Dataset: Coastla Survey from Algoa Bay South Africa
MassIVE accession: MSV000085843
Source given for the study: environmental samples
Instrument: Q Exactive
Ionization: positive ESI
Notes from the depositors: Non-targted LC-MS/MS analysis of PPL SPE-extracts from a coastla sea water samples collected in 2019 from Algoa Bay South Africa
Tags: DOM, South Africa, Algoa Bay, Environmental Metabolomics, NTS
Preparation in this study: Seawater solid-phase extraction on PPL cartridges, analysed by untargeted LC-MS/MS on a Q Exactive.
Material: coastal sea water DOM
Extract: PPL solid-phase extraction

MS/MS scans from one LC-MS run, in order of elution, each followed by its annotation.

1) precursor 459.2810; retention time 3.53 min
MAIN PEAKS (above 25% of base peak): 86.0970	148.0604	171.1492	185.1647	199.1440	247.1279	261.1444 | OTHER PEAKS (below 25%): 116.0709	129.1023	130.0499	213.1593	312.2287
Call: C21H39N4O7+; most likely C21H38N4O7 as [M+H]+. No structure assigned. (p = 0.99).
Ranked candidates for C21H38N4O7 [M+H]+: CCC(C)C(NC(=O)C(NC(=O)C(N)C(C)C)C(C)C)C(=O)NC(CCC(=O)O)C(=O)O: 0.14; CC(C)CC(NC(=O)C(NC(=O)C(N)C(C)C)C(C)C)C(=O)NC(CCC(=O)O)C(=O)O (in silico): 0.04; something else: 0.82
Peaks: 312.2287 C16H30N3O3+; 261.1444 C11H21N2O5+; 213.1593 C11H21N2O2+; 199.1440 C10H19N2O2+; 185.1647 C10H21N2O+; 171.1492 C9H19N2O+; 148.0604 C5H10NO4+; 130.0499 C5H8NO3+; 129.1023 C6H13N2O+; 116.0709 C5H10NO2+; 86.0970 C5H12N+

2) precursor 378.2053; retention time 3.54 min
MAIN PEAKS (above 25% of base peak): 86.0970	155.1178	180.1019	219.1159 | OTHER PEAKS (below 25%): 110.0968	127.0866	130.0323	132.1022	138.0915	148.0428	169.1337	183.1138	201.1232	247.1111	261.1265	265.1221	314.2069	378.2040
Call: C16H32N3O5S+; most likely C16H31N3O5S as [M+H]+. No structure assigned. (p = 0.99).
Ranked candidates for C16H31N3O5S [M+H]+: CCC(C)C(NC(=O)C(CCS(C)=O)NC(=O)C(N)C(C)C)C(=O)O (in silico): 0.05; CCC(C)C(NC(=O)C(NC(=O)C(N)CCS(C)=O)C(C)C)C(=O)O (in silico): 0.03; CC(C)CC(NC(=O)C(CCS(C)=O)NC(=O)C(N)C(C)C)C(=O)O (in silico): 0.03; something else: 0.89
Peaks: 378.2040 precursor; 314.2069 C15H28N3O4+ (CH4OS lost); 265.1221 C10H21N2O4S+; 261.1265 C11H21N2O3S+; 247.1111 C10H19N2O3S+; 219.1159 C9H19N2O2S+; 201.1232 C9H17N2O3+; 183.1138 C9H15N2O2+; 180.1019 C10H14NO2+; 169.1337 C9H17N2O+; 155.1178 C8H15N2O+; 148.0428 C5H10NO2S+; 138.0915 C8H12NO+; 132.1022 C6H14NO2+; 130.0323 C5H8NOS+; 127.0866 C6H11N2O+; 110.0968 C7H12N+; 86.0970 C5H12N+

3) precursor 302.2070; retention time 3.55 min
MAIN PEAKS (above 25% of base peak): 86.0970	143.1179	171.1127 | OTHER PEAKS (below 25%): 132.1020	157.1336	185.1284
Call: C14H28N3O4+; most likely C14H27N3O4 as [M+H]+. No structure assigned. (p = 1.00).
Ranked candidates for C14H27N3O4 [M+H]+: Ala-Val-Leu, CC(C)CC(NC(=O)C(NC(=O)C(C)N)C(C)C)C(=O)O: 0.09; Ala-Val-Ile, CCC(C)C(NC(=O)C(NC(=O)C(C)N)C(C)C)C(=O)O: 0.06; something else: 0.85
Peaks: 185.1284 C9H17N2O2+; 171.1127 C8H15N2O2+; 157.1336 C8H17N2O+; 143.1179 C7H15N2O+; 132.1020 C6H14NO2+; 86.0970 C5H12N+

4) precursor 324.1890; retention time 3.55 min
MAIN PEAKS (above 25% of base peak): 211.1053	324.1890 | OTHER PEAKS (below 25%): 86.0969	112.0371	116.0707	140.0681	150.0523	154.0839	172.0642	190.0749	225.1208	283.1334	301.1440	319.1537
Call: C14H27N3NaO4+; most likely C14H27N3O4 as [M+Na]+. No structure assigned. (p = 0.93).
Peaks: 324.1890 precursor; 225.1208 C9H18N2NaO3+ (C5H9NO lost); 211.1053 C8H16N2NaO3+; 154.0839 C6H13NNaO2+; 150.0523 C6H9NNaO2+; 140.0681 C5H11NNaO2+; 116.0707 C5H10NO2+; 112.0371 C3H7NNaO2+; 86.0969 C5H12N+

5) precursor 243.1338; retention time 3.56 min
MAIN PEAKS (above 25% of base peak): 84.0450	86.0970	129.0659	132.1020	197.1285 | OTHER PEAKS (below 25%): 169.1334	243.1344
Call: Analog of Pyroglutamylvaline (CC(C)C(NC(=O)C1CCC(=O)N1)C(=O)O); mass difference +14.0157, +CH2. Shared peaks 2, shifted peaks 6. So [M+H]+ of C11H18N2O4. Probably one more CH2 (methylated form or homolog); the site is not known. The link is tentative.
Peaks: 243.1344 precursor; 197.1285 C10H17N2O2+ (CH2O2 lost); 169.1334 C9H17N2O+ (C2H2O3 lost); 132.1020 C6H14NO2+; 129.0659 C5H9N2O2+; 86.0970 C5H12N+; 84.0450 C4H6NO+

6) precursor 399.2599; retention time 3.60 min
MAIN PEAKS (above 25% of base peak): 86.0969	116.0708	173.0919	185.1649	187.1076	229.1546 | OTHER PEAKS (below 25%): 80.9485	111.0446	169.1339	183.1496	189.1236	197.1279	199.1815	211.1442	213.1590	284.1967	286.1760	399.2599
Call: C19H35N4O5+; most likely C19H34N4O5 as [M+H]+. No structure assigned. (p = 0.96).
Peaks: 399.2599 precursor; 286.1760 C13H24N3O4+; 284.1967 C14H26N3O3+; 229.1546 C11H21N2O3+; 211.1442 C11H19N2O2+; 199.1815 C11H23N2O+; 197.1279 C10H17N2O2+; 189.1236 C8H17N2O3+; 187.1076 C8H15N2O3+; 185.1649 C10H21N2O+; 183.1496 C10H19N2O+; 173.0919 C7H13N2O3+; 169.1339 C9H17N2O+; 116.0708 C5H10NO2+; 111.0446 C6H7O2+; 86.0969 C5H12N+

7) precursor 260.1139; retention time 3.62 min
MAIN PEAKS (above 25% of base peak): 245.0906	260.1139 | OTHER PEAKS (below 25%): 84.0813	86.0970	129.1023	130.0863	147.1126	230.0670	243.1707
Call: Ion C12H14N5O2+; neutral C12H13N5O2, RDBE 9; structure open.
Peaks: 260.1139 precursor; 245.0906 C11H11N5O2+•; 230.0670 C10H8N5O2+ (C2H6 lost); 84.0813 C5H10N+

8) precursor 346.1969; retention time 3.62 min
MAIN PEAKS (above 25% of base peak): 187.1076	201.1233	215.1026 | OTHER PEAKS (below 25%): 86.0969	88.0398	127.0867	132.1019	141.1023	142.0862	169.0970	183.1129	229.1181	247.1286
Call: C15H28N3O6+; most likely C15H27N3O6 as [M+H]+. No structure assigned. (p = 1.00).
Ranked candidates for C15H27N3O6 [M+H]+: Val-Asp-Ile, CCC(C)C(NC(=O)C(CC(=O)O)NC(=O)C(N)C(C)C)C(=O)O: 0.06; Asp-Val-Ile, CCC(C)C(NC(=O)C(NC(=O)C(N)CC(=O)O)C(C)C)C(=O)O: 0.04; Leu-Asp-Val, CC(C)CC(N)C(=O)NC(CC(=O)O)C(=O)NC(C(=O)O)C(C)C: 0.04; Val-Asp-Leu, CC(C)CC(NC(=O)C(CC(=O)O)NC(=O)C(N)C(C)C)C(=O)O: 0.03; Asp-Val-Leu, CC(C)CC(NC(=O)C(NC(=O)C(N)CC(=O)O)C(C)C)C(=O)O: 0.03; something else: 0.80
Peaks: 247.1286 C10H19N2O5+ (C5H9NO lost); 229.1181 C10H17N2O4+; 215.1026 C9H15N2O4+; 201.1233 C9H17N2O3+; 187.1076 C8H15N2O3+; 183.1129 C9H15N2O2+; 169.0970 C8H13N2O2+; 142.0862 C7H12NO2+; 141.1023 C7H13N2O+; 132.1019 C6H14NO2+; 127.0867 C6H11N2O+; 88.0398 C3H6NO2+; 86.0969 C5H12N+

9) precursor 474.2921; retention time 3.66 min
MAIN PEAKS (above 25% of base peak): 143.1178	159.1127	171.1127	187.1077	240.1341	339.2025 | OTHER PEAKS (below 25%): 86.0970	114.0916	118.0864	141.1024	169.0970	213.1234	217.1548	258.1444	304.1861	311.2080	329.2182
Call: C21H40N5O7+; most likely C21H39N5O7 as [M+H]+. No structure assigned. (p = 0.99).
Ranked candidates for C21H39N5O7 [M+H]+: CC(C)CC(NC(=O)CN)C(=O)NC(CO)C(=O)NC(C(=O)NC(C(=O)O)C(C)C)C(C)C (in silico): 0.19; something else: 0.81
Peaks: 339.2025 C16H27N4O4+; 329.2182 C15H29N4O4+; 311.2080 C15H27N4O3+; 304.1861 C13H26N3O5+; 258.1444 C11H20N3O4+; 240.1341 C11H18N3O3+; 217.1548 C10H21N2O3+; 213.1234 C10H17N2O3+; 187.1077 C8H15N2O3+; 171.1127 C8H15N2O2+; 169.0970 C8H13N2O2+; 159.1127 C7H15N2O2+; 143.1178 C7H15N2O+; 141.1024 C7H13N2O+; 118.0864 C5H12NO2+; 114.0916 C6H12NO+; 86.0970 C5H12N+

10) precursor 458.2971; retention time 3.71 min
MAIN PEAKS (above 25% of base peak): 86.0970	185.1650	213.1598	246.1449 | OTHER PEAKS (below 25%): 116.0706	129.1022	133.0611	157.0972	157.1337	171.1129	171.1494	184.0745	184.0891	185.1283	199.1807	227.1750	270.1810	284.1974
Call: C21H40N5O6+; most likely C21H39N5O6 as [M+H]+. No structure assigned. (p = 0.94).
Peaks: 284.1974 C14H26N3O3+; 270.1810 C13H24N3O3+; 246.1449 C10H20N3O4+; 227.1750 C12H23N2O2+; 213.1598 C11H21N2O2+; 199.1807 C11H23N2O+; 185.1650 C10H21N2O+; 185.1283 C9H17N2O2+; 184.0891 C13H12O+•; 171.1494 C9H19N2O+; 171.1129 C8H15N2O2+; 157.1337 C8H17N2O+; 157.0972 C7H13N2O2+; 133.0611 C4H9N2O3+; 129.1022 C6H13N2O+; 116.0706 C5H10NO2+; 86.0970 C5H12N+

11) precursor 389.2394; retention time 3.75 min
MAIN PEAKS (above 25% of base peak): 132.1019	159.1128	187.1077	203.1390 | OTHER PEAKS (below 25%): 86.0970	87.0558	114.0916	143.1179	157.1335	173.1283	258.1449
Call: C17H33N4O6+; most likely C17H32N4O6 as [M+H]+. No structure assigned. (p = 0.94).
Peaks: 258.1449 C11H20N3O4+; 203.1390 C9H19N2O3+; 187.1077 C8H15N2O3+; 173.1283 C8H17N2O2+; 159.1128 C7H15N2O2+; 157.1335 C8H17N2O+; 143.1179 C7H15N2O+; 132.1019 C6H14NO2+; 114.0916 C6H12NO+; 87.0558 C3H7N2O+; 86.0970 C5H12N+

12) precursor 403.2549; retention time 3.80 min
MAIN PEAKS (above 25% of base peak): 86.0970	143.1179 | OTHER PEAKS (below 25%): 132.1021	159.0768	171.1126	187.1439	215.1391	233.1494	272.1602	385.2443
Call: C18H35N4O6+; most likely C18H34N4O6 as [M+H]+. No structure assigned. (p = 0.96).
Peaks: 385.2443 C18H33N4O5+ (H2O lost); 272.1602 C12H22N3O4+; 233.1494 C10H21N2O4+; 215.1391 C10H19N2O3+; 187.1439 C9H19N2O2+; 171.1126 C8H15N2O2+; 159.0768 C6H11N2O3+; 143.1179 C7H15N2O+; 132.1021 C6H14NO2+; 86.0970 C5H12N+
